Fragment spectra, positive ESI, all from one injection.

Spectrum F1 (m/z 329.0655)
mz=115.054 | height=8 | ion=C9H7+; mz=128.062 | height=13 | ion=C10H8+•; mz=141.069 | height=16 | ion=C11H9+; mz=153.070 | height=8 | ion=C12H9+; mz=169.065 | height=13 | ion=C12H9O+; mz=184.051 | height=13 | ion=C12H8O2+•;
mz=185.059 | height=12 | ion=C12H9O2+; mz=197.060 | height=13 | ion=C13H9O2+; mz=199.039 | height=26 | ion=C12H7O3+; mz=199.076 | height=9 | ion=C13H11O2+; mz=200.047 | height=100 | ion=C12H8O3+•; mz=212.047 | height=13 | ion=C13H8O3+•;
mz=213.055 | height=20 | ion=C13H9O3+; mz=214.063 | height=85 | ion=C13H10O3+•; mz=215.071 | height=89 | ion=C13H11O3+; mz=225.054 | height=12 | ion=C14H9O3+; mz=227.070 | height=15 | ion=C14H11O3+; mz=228.042 | height=15 | ion=C13H8O4+•;
mz=240.042 | height=12 | ion=C14H8O4+•; mz=241.050 | height=16 | ion=C14H9O4+ loss of C3H4O3; mz=242.057 | height=9; mz=243.066 | height=67 | ion=C14H11O4+ loss of C3H2O3; mz=253.049 | height=8 | ion=C15H9O4+ loss of C2H4O3; mz=255.066 | height=14 | ion=C15H11O4+ loss of C2H2O3;
mz=267.029 | height=17; mz=268.037 | height=19 | ion=C15H8O5+•; mz=283.060 | height=18 | ion=C16H11O5+ loss of CH2O2; mz=311.055 | height=7 | ion=C17H11O6+ loss of H2O
Best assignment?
C17H13O7+; most likely C17H12O7 as [M+H]+. No structure assigned. Class: Coumarins and derivatives. Elutes at 432 s.
Possible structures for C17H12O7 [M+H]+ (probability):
  aflatoxin G1, COc1cc2c(c3oc(=O)c4c(c13)CCOC4=O)C1C=COC1O2, p=24%
  Aflatoxin M1, COc1cc2c(c3oc(=O)c4c(c13)CCC4=O)C1(O)C=COC1O2, p=6%
  none of these, p=70%

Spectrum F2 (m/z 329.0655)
mz=128.061 | height=13 | ion=C10H8+•; mz=141.069 | height=13 | ion=C11H9+; mz=168.056 | height=8; mz=169.065 | height=13 | ion=C12H9O+; mz=171.044 | height=8 | ion=C11H7O2+; mz=181.065 | height=7 | ion=C13H9O+;
mz=184.052 | height=19 | ion=C12H8O2+•; mz=185.059 | height=9 | ion=C12H9O2+; mz=197.060 | height=15 | ion=C13H9O2+; mz=199.039 | height=21 | ion=C12H7O3+; mz=199.075 | height=10 | ion=C13H11O2+; mz=200.047 | height=100 | ion=C12H8O3+•;
mz=212.046 | height=15 | ion=C13H8O3+•; mz=213.054 | height=17 | ion=C13H9O3+; mz=214.062 | height=80 | ion=C13H10O3+•; mz=215.070 | height=80 | ion=C13H11O3+; mz=225.054 | height=10 | ion=C14H9O3+; mz=227.070 | height=18 | ion=C14H11O3+;
mz=228.042 | height=17 | ion=C13H8O4+•; mz=240.042 | height=16 | ion=C14H8O4+•; mz=241.049 | height=15 | ion=C14H9O4+ loss of C3H4O3; mz=242.057 | height=8; mz=243.065 | height=63 | ion=C14H11O4+ loss of C3H2O3; mz=255.065 | height=16 | ion=C15H11O4+ loss of C2H2O3;
mz=267.028 | height=14; mz=268.037 | height=19 | ion=C15H8O5+•; mz=283.060 | height=16 | ion=C16H11O5+ loss of CH2O2; mz=295.024 | height=7
What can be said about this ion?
C17H13O7+; most likely C17H12O7 as [M+H]+. No structure assigned. Elutes at 430 s.
Possible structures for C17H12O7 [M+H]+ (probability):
  aflatoxin G1, COc1cc2c(c3oc(=O)c4c(c13)CCOC4=O)C1C=COC1O2, p=24%
  Aflatoxin M1, COc1cc2c(c3oc(=O)c4c(c13)CCC4=O)C1(O)C=COC1O2, p=6%
  none of these, p=70%

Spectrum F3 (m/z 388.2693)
mz=74.023 | height=15 | ion=C2H4NO2+; mz=104.034 | height=6 | ion=C3H6NO3+; mz=121.100 | height=4 | ion=C9H13+; mz=146.044 | height=7 | ion=C5H8NO4+; mz=159.116 | height=4 | ion=C12H15+; mz=205.194 | height=5 | ion=C15H25+;
mz=243.210 | height=9 | ion=C18H27+; mz=261.220 | height=15 | ion=C18H29O+; mz=272.236 | height=7 | ion=C19H30N+; mz=279.231 | height=5 | ion=C18H31O2+; mz=288.232 | height=6 | ion=C19H30NO+; mz=290.248 | height=5 | ion=C19H32NO+ loss of CH6O5;
mz=316.227 | height=17 | ion=C20H30NO2+ loss of H8O4; mz=334.238 | height=46 | ion=C20H32NO3+ loss of 3 H2O; mz=352.248 | height=100 | ion=C20H34NO4+ loss of 2 H2O; mz=370.259 | height=51 | ion=C20H36NO5+ loss of H2O
What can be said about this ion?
C20H38NO6+; most likely C20H37NO6 as [M+H]+. No structure assigned. Elutes at 426 s.

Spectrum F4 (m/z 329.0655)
mz=55.017 | height=21 | ion=C3H3O+; mz=97.064 | height=18; mz=127.054 | height=21 | ion=C10H7+; mz=141.070 | height=18 | ion=C11H9+; mz=143.086 | height=17; mz=152.063 | height=25;
mz=155.048 | height=14 | ion=C11H7O+; mz=155.083 | height=15; mz=171.044 | height=18 | ion=C11H7O2+; mz=175.039 | height=20 | ion=C10H7O3+; mz=184.050 | height=14 | ion=C12H8O2+•; mz=196.048 | height=17;
mz=197.057 | height=22; mz=199.039 | height=24 | ion=C12H7O3+; mz=200.046 | height=100 | ion=C12H8O3+•; mz=201.053 | height=28; mz=203.034 | height=18 | ion=C11H7O4+; mz=213.053 | height=15 | ion=C13H9O3+;
mz=214.063 | height=44 | ion=C13H10O3+•; mz=215.070 | height=36 | ion=C13H11O3+; mz=227.070 | height=49 | ion=C14H11O3+; mz=240.041 | height=16 | ion=C14H8O4+•; mz=241.049 | height=21 | ion=C14H9O4+ loss of C3H4O3; mz=242.059 | height=22;
mz=243.066 | height=43 | ion=C14H11O4+ loss of C3H2O3; mz=267.027 | height=15; mz=283.059 | height=15 | ion=C16H11O5+ loss of CH2O2; mz=329.061 | height=17 | ion=C17H13O7+ (precursor)
Which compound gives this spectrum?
Composition C17H13O7+; not identified further. Elutes at 441 s.

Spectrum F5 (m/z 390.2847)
mz=41.038 | height=11 | ion=C3H5+; mz=45.033 | height=5 | ion=C2H5O+; mz=46.028 | height=15 | ion=CH4NO+; mz=55.054 | height=15 | ion=C4H7+; mz=58.029 | height=21 | ion=C2H4NO+; mz=60.044 | height=11 | ion=C2H6NO+;
mz=67.055 | height=20 | ion=C5H7+; mz=69.070 | height=8 | ion=C5H9+; mz=70.028 | height=7 | ion=C3H4NO+; mz=74.024 | height=100 | ion=C2H4NO2+; mz=79.054 | height=5 | ion=C6H7+; mz=80.050 | height=5;
mz=81.070 | height=20 | ion=C6H9+; mz=82.066 | height=5 | ion=C5H8N+; mz=83.085 | height=5 | ion=C6H11+; mz=91.053 | height=17 | ion=C7H7+; mz=93.070 | height=6 | ion=C7H9+; mz=95.086 | height=14 | ion=C7H11+;
mz=97.065 | height=6 | ion=C6H9O+; mz=99.007 | height=5 | ion=C4H3O3+; mz=104.034 | height=13 | ion=C3H6NO3+; mz=106.065 | height=7 | ion=C7H8N+; mz=107.084 | height=7; mz=108.045 | height=5 | ion=C6H6NO+;
mz=109.102 | height=5; mz=113.061 | height=5; mz=145.090 | height=5; mz=151.039 | height=5 | ion=C8H7O3+
Best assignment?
C20H40NO6+; most likely C20H39NO6 as [M+H]+. No structure assigned. Elutes at 449 s.
Possible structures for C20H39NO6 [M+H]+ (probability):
  sphingofungin B, CCCCCCC(O)CCCCCCC=CC(O)C(O)C(O)C(N)C(=O)O, p=48%
  none of these, p=52%

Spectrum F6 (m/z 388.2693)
mz=57.069 | height=9 | ion=C4H9+; mz=60.044 | height=20 | ion=C2H6NO+; mz=69.070 | height=19 | ion=C5H9+; mz=70.028 | height=10 | ion=C3H4NO+; mz=74.024 | height=100 | ion=C2H4NO2+; mz=81.070 | height=15 | ion=C6H9+;
mz=83.086 | height=8 | ion=C6H11+; mz=95.085 | height=22 | ion=C7H11+; mz=104.034 | height=33 | ion=C3H6NO3+; mz=109.101 | height=13 | ion=C8H13+; mz=119.085 | height=8 | ion=C9H11+; mz=121.101 | height=20 | ion=C9H13+;
mz=131.085 | height=11 | ion=C10H11+; mz=133.101 | height=13 | ion=C10H13+; mz=135.116 | height=11 | ion=C10H15+; mz=146.044 | height=17 | ion=C5H8NO4+; mz=149.133 | height=8 | ion=C11H17+; mz=205.194 | height=8 | ion=C15H25+;
mz=243.209 | height=24 | ion=C18H27+; mz=247.205 | height=8 | ion=C17H27O+; mz=261.222 | height=12 | ion=C18H29O+; mz=272.237 | height=8 | ion=C19H30N+; mz=288.233 | height=8 | ion=C19H30NO+; mz=290.249 | height=8;
mz=306.241 | height=8 | ion=C19H32NO2+ loss of CH6O4; mz=316.228 | height=12 | ion=C20H30NO2+ loss of H8O4; mz=334.236 | height=12 | ion=C20H32NO3+ loss of 3 H2O; mz=352.248 | height=25 | ion=C20H34NO4+ loss of 2 H2O
Annotation?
Composition C20H38NO6+; not identified further. Another ion of the same compound would help confirm this. Elutes at 426 s.

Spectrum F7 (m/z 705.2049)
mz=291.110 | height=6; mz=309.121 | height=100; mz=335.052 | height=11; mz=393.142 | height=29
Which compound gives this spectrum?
Not annotated. Elutes at 454 s.

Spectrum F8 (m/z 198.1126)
mz=43.017 | height=100 | ion=C2H3O+; mz=53.038 | height=11 | ion=C4H5+; mz=55.017 | height=25 | ion=C3H3O+; mz=57.034 | height=8 | ion=C3H5O+; mz=57.069 | height=25 | ion=C4H9+; mz=69.069 | height=15 | ion=C5H9+;
mz=83.013 | height=65 | ion=C4H3O2+; mz=84.043 | height=20; mz=93.068 | height=9; mz=97.065 | height=26 | ion=C6H9O+; mz=107.083 | height=5; mz=111.081 | height=10 | ion=C7H11O+ loss of C3H5NO2;
mz=115.039 | height=19 | ion=C5H7O3+ loss of C5H9N; mz=124.040 | height=5; mz=125.025 | height=20; mz=127.037 | height=6; mz=138.073 | height=6; mz=138.091 | height=40 | ion=C8H12NO+ loss of C2H4O2;
mz=139.157 | height=12; mz=142.049 | height=13 | ion=C6H8NO3+ loss of C4H8; mz=142.187 | height=5; mz=153.088 | height=23
What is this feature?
Composition C10H16NO3+; not identified further. Elutes at 446 s.

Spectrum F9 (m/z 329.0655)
mz=215.071 | height=1 | ion=C13H11O3+; mz=243.066 | height=11 | ion=C14H11O4+ loss of C3H2O3; mz=270.053 | height=1; mz=283.060 | height=8 | ion=C16H11O5+ loss of CH2O2; mz=300.063 | height=2; mz=301.070 | height=3 | ion=C16H13O6+ loss of CO;
mz=311.056 | height=25 | ion=C17H11O6+ loss of H2O; mz=329.066 | height=100 | ion=C17H13O7+ (precursor)
Which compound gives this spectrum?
C17H13O7+; most likely C17H12O7 as [M+H]+. No structure assigned. Elutes at 432 s.
Possible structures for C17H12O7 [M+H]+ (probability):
  aflatoxin G1, COc1cc2c(c3oc(=O)c4c(c13)CCOC4=O)C1C=COC1O2, p=22%
  Aflatoxin M1, COc1cc2c(c3oc(=O)c4c(c13)CCC4=O)C1(O)C=COC1O2, p=21%
  Aflatoxin Q1, COc1cc2c(c3oc(=O)c4c(c13)C(O)CC4=O)C1C=COC1O2, p=16%
  Aflatoxin B1 exo-8,9-epoxide, COc1cc2c(c3oc(=O)c4c(c13)CCC4=O)C1C(O2)OC2OC21, p=5%
  none of these, p=36%

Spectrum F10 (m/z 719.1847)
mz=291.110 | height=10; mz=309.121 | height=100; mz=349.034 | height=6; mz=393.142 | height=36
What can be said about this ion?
No confident match or formula. Elutes at 453 s.

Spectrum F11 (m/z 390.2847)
mz=74.024 | height=5 | ion=C2H4NO2+; mz=104.034 | height=13 | ion=C3H6NO3+; mz=336.253 | height=6 | ion=C20H34NO3+ loss of 3 H2O; mz=354.264 | height=100 | ion=C20H36NO4+ loss of 2 H2O; mz=372.275 | height=86 | ion=C20H38NO5+ loss of H2O; mz=390.285 | height=25 | ion=C20H40NO6+ (precursor)
Identity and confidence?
C20H40NO6+; most likely C20H39NO6 as [M+H]+. No structure assigned. Class: Fatty Acyls. Elutes at 443 s.
Possible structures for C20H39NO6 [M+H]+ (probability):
  sphingofungin B, CCCCCCC(O)CCCCCCC=CC(O)C(O)C(O)C(N)C(=O)O, p=33%
  none of these, p=67%

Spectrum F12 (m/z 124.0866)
mz=41.038 | height=16 | ion=C3H5+ loss of C3H5N3; mz=42.033 | height=62 | ion=C2H4N+ loss of C4H6N2; mz=55.934 | height=4; mz=67.934 | height=7; mz=68.982 | height=3; mz=78.034 | height=4 | ion=C5H4N+ loss of CH6N2;
mz=83.060 | height=51 | ion=C4H7N2+ loss of C2H3N; mz=96.961 | height=7; mz=107.060 | height=31 | ion=C6H7N2+ loss of NH3; mz=124.087 | height=100 | ion=C6H10N3+ (precursor)
Identity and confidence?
Composition C6H10N3+; not identified further. Elutes at 440 s.

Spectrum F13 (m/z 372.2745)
mz=46.029 | height=7 | ion=CH4NO+; mz=58.028 | height=8 | ion=C2H4NO+; mz=60.045 | height=37 | ion=C2H6NO+; mz=69.070 | height=8 | ion=C5H9+; mz=74.024 | height=100 | ion=C2H4NO2+; mz=77.038 | height=8 | ion=C6H5+;
mz=81.069 | height=17 | ion=C6H9+; mz=83.086 | height=13 | ion=C6H11+; mz=93.067 | height=8; mz=95.086 | height=11 | ion=C7H11+; mz=97.100 | height=6 | ion=C7H13+; mz=104.034 | height=42 | ion=C3H6NO3+;
mz=109.101 | height=6 | ion=C8H13+; mz=121.101 | height=15 | ion=C9H13+; mz=131.085 | height=8 | ion=C10H11+; mz=133.101 | height=5 | ion=C10H13+; mz=146.043 | height=10; mz=149.133 | height=10 | ion=C11H17+;
mz=151.039 | height=13 | ion=C8H7O3+; mz=219.211 | height=5 | ion=C16H27+; mz=245.225 | height=16 | ion=C18H29+; mz=292.067 | height=8; mz=292.261 | height=6; mz=301.223 | height=6;
mz=308.258 | height=5 | ion=C19H34NO2+ loss of CH2O2 + H2O; mz=354.263 | height=64 | ion=C20H36NO4+ loss of H2O; mz=355.268 | height=7; mz=372.274 | height=11 | ion=C20H38NO5+ (precursor)
What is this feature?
Composition C20H38NO5+; not identified further. Elutes at 443 s.

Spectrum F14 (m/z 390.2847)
mz=43.053 | height=5 | ion=C3H7+; mz=46.028 | height=14 | ion=CH4NO+; mz=55.054 | height=17 | ion=C4H7+; mz=57.070 | height=7 | ion=C4H9+; mz=58.029 | height=18 | ion=C2H4NO+; mz=60.044 | height=30 | ion=C2H6NO+;
mz=67.054 | height=26 | ion=C5H7+; mz=69.070 | height=10 | ion=C5H9+; mz=70.028 | height=14 | ion=C3H4NO+; mz=74.024 | height=100 | ion=C2H4NO2+; mz=79.054 | height=9 | ion=C6H7+; mz=80.050 | height=5 | ion=C5H6N+;
mz=81.070 | height=15 | ion=C6H9+; mz=83.085 | height=6 | ion=C6H11+; mz=91.054 | height=12 | ion=C7H7+; mz=93.070 | height=5 | ion=C7H9+; mz=95.086 | height=14 | ion=C7H11+; mz=97.100 | height=4 | ion=C7H13+;
mz=104.034 | height=12 | ion=C3H6NO3+; mz=109.101 | height=8 | ion=C8H13+; mz=119.085 | height=5 | ion=C9H11+; mz=151.039 | height=7 | ion=C8H7O3+
Which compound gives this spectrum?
C20H40NO6+; most likely C20H39NO6 as [M+H]+. No structure assigned. Elutes at 445 s.
Possible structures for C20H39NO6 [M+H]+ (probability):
  sphingofungin B, CCCCCCC(O)CCCCCCC=CC(O)C(O)C(O)C(N)C(=O)O, p=48%
  none of these, p=52%

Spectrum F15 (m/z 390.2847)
mz=74.024 | height=9 | ion=C2H4NO2+; mz=104.034 | height=16 | ion=C3H6NO3+; mz=319.227 | height=6 | ion=C20H31O3+ loss of H9NO3; mz=336.254 | height=12 | ion=C20H34NO3+ loss of 3 H2O; mz=349.032 | height=32; mz=354.264 | height=100 | ion=C20H36NO4+ loss of 2 H2O;
mz=372.275 | height=98 | ion=C20H38NO5+ loss of H2O; mz=390.285 | height=21 | ion=C20H40NO6+ (precursor)
What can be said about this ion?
C20H40NO6+; most likely C20H39NO6 as [M+H]+. No structure assigned. Class: Fatty Acyls. Elutes at 447 s.
Possible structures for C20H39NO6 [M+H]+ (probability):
  sphingofungin B, CCCCCCC(O)CCCCCCC=CC(O)C(O)C(O)C(N)C(=O)O, p=33%
  none of these, p=67%

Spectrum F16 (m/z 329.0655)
mz=128.062 | height=12 | ion=C10H8+•; mz=141.070 | height=10 | ion=C11H9+; mz=156.056 | height=8; mz=157.065 | height=8 | ion=C11H9O+; mz=169.065 | height=9 | ion=C12H9O+; mz=184.052 | height=10 | ion=C12H8O2+•;
mz=185.059 | height=7 | ion=C12H9O2+; mz=197.060 | height=9 | ion=C13H9O2+; mz=199.039 | height=16 | ion=C12H7O3+; mz=199.075 | height=11 | ion=C13H11O2+; mz=200.046 | height=100 | ion=C12H8O3+•; mz=205.086 | height=8;
mz=212.047 | height=9; mz=213.055 | height=16 | ion=C13H9O3+; mz=214.062 | height=73 | ion=C13H10O3+•; mz=215.070 | height=77 | ion=C13H11O3+; mz=225.054 | height=13 | ion=C14H9O3+; mz=227.070 | height=23 | ion=C14H11O3+;
mz=228.041 | height=15 | ion=C13H8O4+•; mz=240.042 | height=21 | ion=C14H8O4+•; mz=241.050 | height=18 | ion=C14H9O4+ loss of C3H4O3; mz=242.057 | height=12 | ion=C14H10O4+•; mz=243.065 | height=62 | ion=C14H11O4+ loss of C3H2O3; mz=255.065 | height=10 | ion=C15H11O4+ loss of C2H2O3;
mz=267.029 | height=17; mz=268.037 | height=17 | ion=C15H8O5+•; mz=283.060 | height=13 | ion=C16H11O5+ loss of CH2O2; mz=295.022 | height=9
Best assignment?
Composition C17H13O7+; not identified further. Elutes at 436 s.

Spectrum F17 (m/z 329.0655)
mz=107.012 | height=9; mz=115.054 | height=11 | ion=C9H7+; mz=128.063 | height=17 | ion=C10H8+•; mz=141.070 | height=23 | ion=C11H9+; mz=144.057 | height=12 | ion=C10H8O+•; mz=168.056 | height=10;
mz=169.065 | height=16 | ion=C12H9O+; mz=173.022 | height=8; mz=184.051 | height=19 | ion=C12H8O2+•; mz=197.059 | height=11 | ion=C13H9O2+; mz=199.038 | height=14 | ion=C12H7O3+; mz=200.046 | height=100 | ion=C12H8O3+•;
mz=211.038 | height=11 | ion=C13H7O3+; mz=212.047 | height=18 | ion=C13H8O3+•; mz=213.055 | height=15 | ion=C13H9O3+; mz=214.063 | height=92 | ion=C13H10O3+•; mz=215.071 | height=95; mz=224.044 | height=11;
mz=227.069 | height=11 | ion=C14H11O3+; mz=228.043 | height=15; mz=240.042 | height=8; mz=241.051 | height=26; mz=243.065 | height=70 | ion=C14H11O4+ loss of C3H2O3; mz=244.071 | height=8;
mz=255.065 | height=20 | ion=C15H11O4+ loss of C2H2O3; mz=267.027 | height=33; mz=268.035 | height=20 | ion=C15H8O5+•; mz=283.061 | height=19 | ion=C16H11O5+ loss of CH2O2
What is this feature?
Composition C17H13O7+; not identified further. Elutes at 438 s.

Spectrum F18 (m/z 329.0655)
mz=115.054 | height=11 | ion=C9H7+; mz=141.069 | height=13 | ion=C11H9+; mz=153.070 | height=16 | ion=C12H9+; mz=168.056 | height=11 | ion=C12H8O+•; mz=169.065 | height=22 | ion=C12H9O+; mz=184.052 | height=19 | ion=C12H8O2+•;
mz=197.061 | height=16; mz=199.039 | height=28 | ion=C12H7O3+; mz=199.075 | height=16 | ion=C13H11O2+; mz=200.046 | height=92 | ion=C12H8O3+•; mz=212.047 | height=26 | ion=C13H8O3+•; mz=213.055 | height=20 | ion=C13H9O3+;
mz=214.062 | height=90 | ion=C13H10O3+•; mz=215.070 | height=100 | ion=C13H11O3+; mz=224.047 | height=13 | ion=C14H8O3+•; mz=226.063 | height=13 | ion=C14H10O3+•; mz=227.071 | height=17 | ion=C14H11O3+; mz=228.043 | height=16;
mz=239.070 | height=10 | ion=C15H11O3+ loss of C2H2O4; mz=240.042 | height=17 | ion=C14H8O4+•; mz=241.050 | height=12 | ion=C14H9O4+ loss of C3H4O3; mz=242.057 | height=13 | ion=C14H10O4+•; mz=243.066 | height=70 | ion=C14H11O4+ loss of C3H2O3; mz=255.064 | height=25 | ion=C15H11O4+ loss of C2H2O3;
mz=267.028 | height=25; mz=268.036 | height=21 | ion=C15H8O5+•; mz=283.057 | height=13; mz=295.024 | height=12
Identity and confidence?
Composition C17H13O7+; not identified further. Elutes at 437 s.

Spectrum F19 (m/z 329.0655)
mz=55.018 | height=8 | ion=C3H3O+; mz=128.061 | height=15 | ion=C10H8+•; mz=141.070 | height=15 | ion=C11H9+; mz=152.061 | height=8; mz=153.070 | height=10 | ion=C12H9+; mz=169.065 | height=17 | ion=C12H9O+;
mz=184.052 | height=18 | ion=C12H8O2+•; mz=185.059 | height=15 | ion=C12H9O2+; mz=197.059 | height=20 | ion=C13H9O2+; mz=199.039 | height=30 | ion=C12H7O3+; mz=199.074 | height=9 | ion=C13H11O2+; mz=200.047 | height=100 | ion=C12H8O3+•;
mz=212.047 | height=21 | ion=C13H8O3+•; mz=213.055 | height=19 | ion=C13H9O3+; mz=214.062 | height=80 | ion=C13H10O3+•; mz=215.070 | height=99 | ion=C13H11O3+; mz=225.054 | height=13 | ion=C14H9O3+; mz=227.070 | height=18 | ion=C14H11O3+;
mz=228.042 | height=21 | ion=C13H8O4+•; mz=240.042 | height=13 | ion=C14H8O4+•; mz=241.049 | height=19 | ion=C14H9O4+ loss of C3H4O3; mz=242.057 | height=8; mz=243.065 | height=62 | ion=C14H11O4+ loss of C3H2O3; mz=255.066 | height=19 | ion=C15H11O4+ loss of C2H2O3;
mz=267.029 | height=15; mz=268.037 | height=26 | ion=C15H8O5+•; mz=283.060 | height=17 | ion=C16H11O5+ loss of CH2O2; mz=295.024 | height=12
Which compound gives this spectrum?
C17H13O7+; most likely C17H12O7 as [M+H]+. No structure assigned. Elutes at 429 s.
Possible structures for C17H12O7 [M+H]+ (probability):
  aflatoxin G1, COc1cc2c(c3oc(=O)c4c(c13)CCOC4=O)C1C=COC1O2, p=24%
  Aflatoxin M1, COc1cc2c(c3oc(=O)c4c(c13)CCC4=O)C1(O)C=COC1O2, p=6%
  none of these, p=70%

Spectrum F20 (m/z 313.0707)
mz=141.069 | height=6 | ion=C11H9+; mz=144.056 | height=4; mz=158.073 | height=7; mz=168.057 | height=4; mz=169.065 | height=6 | ion=C12H9O+; mz=185.060 | height=15 | ion=C12H9O2+;
mz=186.067 | height=11 | ion=C12H10O2+•; mz=187.076 | height=6; mz=196.052 | height=5; mz=197.060 | height=7 | ion=C13H9O2+; mz=200.046 | height=6; mz=201.091 | height=10;
mz=213.055 | height=33 | ion=C13H9O3+; mz=214.063 | height=31 | ion=C13H10O3+•; mz=224.047 | height=8; mz=225.054 | height=4 | ion=C14H9O3+ loss of C3H4O3; mz=227.033 | height=6 | ion=C13H7O4+ loss of C4H6O2; mz=229.086 | height=4 | ion=C14H13O3+ loss of C3O3;
mz=241.050 | height=100 | ion=C14H9O4+ loss of C3H4O2; mz=242.057 | height=21 | ion=C14H10O4+•; mz=252.042 | height=6; mz=253.049 | height=10 | ion=C15H9O4+ loss of C2H4O2; mz=269.045 | height=41 | ion=C15H9O5+ loss of C2H4O; mz=270.052 | height=17 | ion=C15H10O5+•;
mz=285.076 | height=11 | ion=C16H13O5+ loss of CO
Best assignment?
[M+H]+, C17H12O6, COc1cc2c(c3oc(=O)c4c(c13)CCC4=O)C1C=COC1O2, Aflatoxin b1 [level 2]. Elutes at 455 s.

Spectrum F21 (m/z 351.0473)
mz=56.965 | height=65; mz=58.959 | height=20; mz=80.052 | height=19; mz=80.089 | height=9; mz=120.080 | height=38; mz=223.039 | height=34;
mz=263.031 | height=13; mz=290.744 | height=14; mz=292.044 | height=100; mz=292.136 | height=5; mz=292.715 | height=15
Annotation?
Unknown. Elutes at 448 s.

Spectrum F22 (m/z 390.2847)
mz=42.034 | height=4 | ion=C2H4N+; mz=43.053 | height=8 | ion=C3H7+; mz=46.028 | height=10 | ion=CH4NO+; mz=55.054 | height=6 | ion=C4H7+; mz=57.070 | height=4 | ion=C4H9+; mz=58.028 | height=12 | ion=C2H4NO+;
mz=60.044 | height=28 | ion=C2H6NO+; mz=67.053 | height=7 | ion=C5H7+; mz=69.070 | height=15 | ion=C5H9+; mz=70.028 | height=5 | ion=C3H4NO+; mz=74.024 | height=100 | ion=C2H4NO2+; mz=79.054 | height=7 | ion=C6H7+;
mz=80.050 | height=6 | ion=C5H6N+; mz=81.070 | height=6 | ion=C6H9+; mz=95.085 | height=15 | ion=C7H11+; mz=104.035 | height=13 | ion=C3H6NO3+; mz=107.084 | height=7 | ion=C8H11+; mz=109.101 | height=9 | ion=C8H13+;
mz=110.061 | height=5; mz=151.038 | height=10 | ion=C8H7O3+
Which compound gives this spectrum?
C20H40NO6+; most likely C20H39NO6 as [M+H]+. No structure assigned. Elutes at 447 s.
Possible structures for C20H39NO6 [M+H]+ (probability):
  sphingofungin B, CCCCCCC(O)CCCCCCC=CC(O)C(O)C(O)C(N)C(=O)O, p=48%
  none of these, p=52%

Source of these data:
Sample origin: Aspergillus section Flavi
Mass spectrometer: Agilent Quadrupole Time-of-Flight LC/MS
Preparation in this study: Three-point inoculation on CYA, 7 days at 25 C in the dark; plugs extracted with isopropanol:ethyl acetate (1:3) with 1% formic acid, sonicated, dried, redissolved in methanol; Agilent QTOF LC-MS/MS, positive ESI.
Run details: medium: Czapek yeast agar (CYA); material: agar culture plugs; extract: isopropanol:ethyl acetate (1:3) with 1% formic acid; time: 7 days
Project: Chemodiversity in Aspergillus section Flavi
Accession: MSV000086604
